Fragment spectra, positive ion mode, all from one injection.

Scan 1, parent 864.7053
strong (>30%): 591.497 [C37H67O5+] 577.515 [C37H69O4+] 565.483 [C35H65O5+]
medium (5-30%): 847.743 847.690 829.698 623.503 [C41H67O4+] 599.502 [C39H67O4+] 597.483 595.469 [C39H63O4+] 569.454 [C37H61O4+] 567.438 [C37H59O4+] 551.502 [C35H67O4+] 545.457 [C35H61O4+] 543.443 [C35H59O4+] 519.443 [C33H59O4+]
weak (<5%): 861.947 647.508 621.492 [C41H65O4+] 619.471 571.473 563.472 517.421 493.391 339.294 337.272 269.227 257.202
ID: Ion formula probably C55H94NO6+. Elutes at 9.6 min.

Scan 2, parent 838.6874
strong (>30%): 838.689 [C53H92NO6+ precursor]
medium (5-30%): 821.662 [C53H89O6+ loss of NH3] 803.660 [C53H87O5+ loss of H2O + NH3] 773.542 601.522 599.504 [C39H67O4+] 565.481 [C35H65O5+] 541.423 [C35H57O4+] 517.426 [C33H57O4+]
weak (<5%): 791.554 761.510 761.487 623.506 [C41H67O4+] 597.482 575.496 573.488 [C37H65O4+] 571.476 [C37H63O4+] 567.437 [C37H59O4+] 551.527 551.500 [C35H67O4+] 543.440 [C35H59O4+] 541.448 [C32H61O6+] 523.465 521.260 519.440 [C33H59O4+] 493.425 [C31H57O4+] 491.406 [C31H55O4+] 184.072 [C9H12O4+•]
ID: Composition C53H92NO6+; not identified further. Confidence 0.97. Elutes at 9.5 min.

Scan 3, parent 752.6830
strong (>30%): 752.677 [C46H90NO6+ precursor]
medium (5-30%): 577.514 493.424 [C31H57O4+] 481.425 [C30H57O4+] 479.409 [C30H55O4+] 453.391 [C28H53O4+] 88.113
weak (<5%): 591.538 [C38H71O4+] 591.524 [C37H69NO4+•] 579.540 563.513 563.498 551.512 551.478 549.487 [C35H65O4+] 537.495 537.477 535.471 [C34H63O4+] 523.467 521.455 [C33H61O4+] 509.468 507.451 507.430 [C31H57NO4+•] 495.441 [C31H59O4+] 467.405 465.393 [C29H53O4+] 369.354 [C27H45+] 285.240
ID: Composition C46H90NO6+; not identified further. Class: Glycerolipids. Confidence 1.00. Elutes at 9.7 min.

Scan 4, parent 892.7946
strong (>30%): 892.782 857.754 [C55H101O6+ loss of H2O + NH3] 601.515 577.514 575.502 [C37H67O4+]
medium (5-30%): 875.755 619.509 605.543 603.535 [C39H71O4+] 597.477 [C35H65O7+] 593.506 [C36H67NO5+•] 592.496 [C36H66NO5+]
weak (<5%): 875.787 875.722 875.693 874.783 [C55H104NO6+ loss of H2O] 845.675 839.771 839.746 [C55H99O5+ loss of 2 H2O + NH3] 827.665 618.515 604.543 599.493 [C35H67O7+] 596.461 595.515 591.499 [C37H67O5+] 527.481 263.235
ID: Likely formula C55H102O7 ([M+NH4]+, ion C55H106NO7+). Confidence 0.96. Elutes at 9.5 min.

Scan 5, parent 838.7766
strong (>30%): 838.781 [C52H104NO6+ precursor] 565.519 [C36H69O4+] 551.502 [C35H67O4+]
medium (5-30%): 579.532 [C37H71O4+] 537.484 369.352 [C27H45+]
weak (<5%): 593.553
ID: Ion formula probably C52H104NO6+. Elutes at 10.7 min.

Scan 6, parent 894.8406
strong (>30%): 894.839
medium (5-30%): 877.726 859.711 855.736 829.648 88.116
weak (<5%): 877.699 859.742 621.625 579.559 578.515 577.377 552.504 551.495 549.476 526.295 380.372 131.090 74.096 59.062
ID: Unassigned. Elutes at 10.6 min.

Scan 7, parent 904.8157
strong (>30%): 904.812 [C60H106NO4+ precursor]
medium (5-30%): 887.784 [C60H103O4+ loss of NH3] 607.548 [C42H71O2+] 606.542 [C38H72NO4+] 605.535 [C38H71NO4+•] 604.528 [C38H70NO4+] 603.524 [C38H69NO4+•] 602.517 [C38H68NO4+]
weak (<5%): 886.788 869.765 631.551 [C40H73NO4+•] 630.544 [C40H72NO4+] 629.539 [C40H71NO4+•] 628.538 609.573 608.551 601.513 600.504 581.538 580.528 [C36H70NO4+] 579.526 578.516 [C36H68NO4+] 577.516 [C37H69O4+] 341.297 340.294 59.062
ID: The ion is best explained as C60H106NO4+. Elutes at 10.5 min.

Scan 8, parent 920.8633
strong (>30%): 920.857 [C58H114NO6+ precursor]
medium (5-30%): 843.715 649.597 647.597 [C42H79O4+] 621.577 [C40H77O4+] 619.564 [C40H75O4+] 605.558 88.115
weak (<5%): 903.769 903.703 885.745 885.732 843.741 838.703 663.614 638.397 623.577 620.611 607.568 [C39H75O4+] 591.546 579.529 577.516 [C37H69O4+] 551.514 535.482 521.467 369.340 259.246 239.241
ID: Composition C58H114NO6+; not identified further. Class: Glycerolipids. Confidence 0.96. Elutes at 11.3 min.

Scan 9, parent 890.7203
strong (>30%): 873.753 617.514 [C39H69O5+] 591.496 [C37H67O5+] 577.517 [C37H69O4+]
medium (5-30%): 603.533 [C39H71O4+] 597.488 [C39H65O4+] 595.472 [C39H63O4+] 593.510 [C37H69O5+] 593.455 [C39H61O4+] 575.507 571.473 [C37H63O4+] 569.449
weak (<5%): 887.936 855.693 621.487 619.456 599.495 589.477 545.455 [C35H61O4+] 279.231 261.219
ID: Ion formula probably C57H96NO6+. Elutes at 9.6 min.

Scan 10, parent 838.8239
strong (>30%): 565.555 [C37H73O3+]
medium (5-30%): 838.818 [C53H108NO5+ precursor] 821.796 [C53H105O5+ loss of NH3] 791.567 778.605 773.534 761.513 579.529 551.519 551.491 537.516 184.072
weak (<5%): 803.566 796.638 761.466 593.594 579.578 565.516 521.256 398.396
ID: Composition C53H108NO5+; not identified further. Class: Glycerolipids. Confidence 0.99. Elutes at 11.3 min.

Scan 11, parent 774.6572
strong (>30%): 774.661 [C48H88NO6+ precursor] 551.502 [C35H67O4+] 501.393 [C32H53O4+]
weak (<5%): 772.167 529.424 523.465 239.245 184.071 161.136
ID: Likely formula C48H84O6 ([M+NH4]+, ion C48H88NO6+). Class: Glycerolipids. Confidence 0.95. Elutes at 9.6 min.
Candidates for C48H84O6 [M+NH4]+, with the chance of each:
30% CCCCCCCCCCCCCCCC(=O)OCC(COC(=O)CCCCCCCCCCCCCCC)OC(=O)C(C)c1ccc(CC(C)C)cc1
5% CCCCCCCCCCCCCCCC(=O)OCC(COC(=O)C(C)c1ccc(CC(C)C)cc1)OC(=O)CCCCCCCCCCCCCCC (in silico)
65% other

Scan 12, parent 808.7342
strong (>30%): 577.516 [C37H69O4+] 184.073 [C9H12O4+•]
medium (5-30%): 791.669 773.620 769.640 749.508 625.515 605.558 579.524 551.504 [C35H67O4+] 549.490 [C35H65O4+] 535.333 523.474 [C33H63O4+] 88.113 [C5H14N+]
weak (<5%): 749.541 721.462 603.538 535.439 495.433
ID: Precursor ion composition C50H98NO6+; no structure assigned. Elutes at 9.6 min.

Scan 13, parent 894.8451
strong (>30%): 894.847 [C56H112NO6+ precursor] 607.567 [C39H75O4+]
medium (5-30%): 859.704 829.674 649.604 621.571 620.595 [C40H78NO3+] 579.537 [C37H71O4+]
weak (<5%): 859.748 847.689 847.664 834.525 635.596 621.599 606.537 599.530 599.482 597.483 594.587 [C38H76NO3+] 593.570 593.545 593.518 577.384 551.519 523.473 509.447 323.104 253.258
ID: Composition C56H112NO6+; not identified further. Confidence 1.00. Elutes at 11.2 min.

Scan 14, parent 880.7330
strong (>30%): 880.736 [C56H98NO6+ precursor]
medium (5-30%): 863.720 863.695 599.508 [C39H67O4+] 597.491 [C39H65O4+] 585.487 [C38H65O4+] 583.470 [C38H63O4+] 571.475 [C37H63O4+]
weak (<5%): 862.853 862.811 851.706 [C54H93NO6+•] 845.698 [C56H93O5+ loss of H2O + NH3] 822.653 798.666 [C50H88NO6+ loss of C6H10] 623.496 [C40H65NO4+•] 607.544 [C42H71O2+] 607.523 597.466 595.477 [C39H63O4+] 587.502 [C38H67O4+] 581.455 [C38H61O4+] 573.517 573.486 [C37H65O4+] 561.487 [C36H65O4+] 559.473 [C36H63O4+] 355.074 265.262 184.072
ID: Composition C56H98NO6+; not identified further. Class: Glycerolipids. Confidence 0.99. Elutes at 9.8 min.

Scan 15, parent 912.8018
strong (>30%): 912.802 [C58H106NO6+ precursor] 894.860
medium (5-30%): 895.774 [C58H103O6+ loss of NH3] 625.518 [C41H69O4+] 613.518 [C40H69O4+] 591.534 [C38H71O4+] 589.522 [C38H69O4+]
weak (<5%): 877.769 [C58H101O5+ loss of H2O + NH3] 653.542 639.533 [C42H71O4+] 632.642 627.535 [C41H71O4+] 615.536 [C40H71O4+] 614.628 [C42H80NO+] 612.610 [C42H78NO+] 604.521 603.534 [C39H71O4+] 601.521 599.505 [C39H67O4+] 579.519 578.515 577.517 [C37H69O4+] 575.499 565.521 [C36H69O4+] 563.503 [C36H67O4+] 339.290 287.236 [C20H31O+] 264.269 [C18H34N+]
ID: triacylglycerol; TG 55:5; C58H102O6; [M+NH4]+. Elutes at 10.5 min.

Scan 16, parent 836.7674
strong (>30%): 577.517 [C37H69O4+] 551.503 [C35H67O4+] 549.486 [C35H65O4+] 88.113
medium (5-30%): 834.067 819.706 716.465 605.552 [C39H73O4+] 575.501 563.466 537.458 523.469 [C33H63O4+] 184.074
weak (<5%): 579.534 [C37H71O4+] 578.521 545.468 521.460 313.278 233.191
ID: Composition C52H102NO6+; not identified further. Class: Glycerolipids. Confidence 0.99. Elutes at 9.9 min.

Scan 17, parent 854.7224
strong (>30%): 854.719 [C54H96NO6+ precursor]
medium (5-30%): 847.683 837.693 [C54H93O6+ loss of NH3] 836.779 772.652 [C49H88O6+•] 599.506 [C39H67O4+] 597.483 587.500 [C38H67O4+] 573.500 569.452 559.467 557.449 535.472 [C34H63O4+]
weak (<5%): 829.713 [C52H95NO6+•] 623.506 [C41H67O4+] 601.509 595.471 [C39H63O4+] 583.476 [C38H63O4+] 561.486 [C36H65O4+] 559.498 [C36H65NO3+•] 555.425 545.462 533.469 [C38H61O+] 533.445 [C33H59NO4+•] 337.270 262.256 184.073 [C9H12O4+•] 175.148 [C13H19+]
ID: Composition C54H96NO6+; not identified further. Class: Glycerolipids. Confidence 0.98. Elutes at 9.8 min.

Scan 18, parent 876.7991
strong (>30%): 876.795 [C55H106NO6+ precursor] 102.128
medium (5-30%): 859.676 789.620 577.521 [C37H69O4+] 575.506 [C37H67O4+] 551.506 [C35H67O4+]
weak (<5%): 873.891 862.693 859.790 859.732 789.649 617.562 603.558 603.535 [C39H71O4+] 601.521 579.509 564.495 [C35H66NO4+] 449.397 184.071 88.114 60.083
ID: Composition C55H106NO6+; not identified further. Class: Glycerolipids. Confidence 0.90. Elutes at 9.9 min.

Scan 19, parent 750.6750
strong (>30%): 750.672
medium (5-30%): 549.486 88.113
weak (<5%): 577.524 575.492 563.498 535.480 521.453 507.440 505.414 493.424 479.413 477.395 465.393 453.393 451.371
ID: Unknown. Elutes at 9.5 min.

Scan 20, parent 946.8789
strong (>30%): 946.875 [C60H116NO6+ precursor]
medium (5-30%): 675.628 [C44H83O4+] 673.611 [C44H81O4+] 649.603 647.588 [C41H77NO4+•] 645.581 [C42H77O4+] 603.532 [C39H71O4+] 577.520 [C37H69O4+] 575.499 [C37H67O4+]
weak (<5%): 929.865 689.656 673.635 [C41H85O6+] 661.634 661.602 659.597 [C43H79O4+] 647.612 646.591 605.550 [C39H73O4+] 589.510 [C37H67NO4+•] 579.513 561.482 547.477 537.452 [C33H61O5+] 263.239
ID: Composition C60H116NO6+; not identified further. Class: Glycerolipids. Confidence 1.00. Elutes at 11.3 min.

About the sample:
Source: Homo sapiens
Sample metadata: time: visit 1; material: plasma; clinical group: metabolic syndrome
Title: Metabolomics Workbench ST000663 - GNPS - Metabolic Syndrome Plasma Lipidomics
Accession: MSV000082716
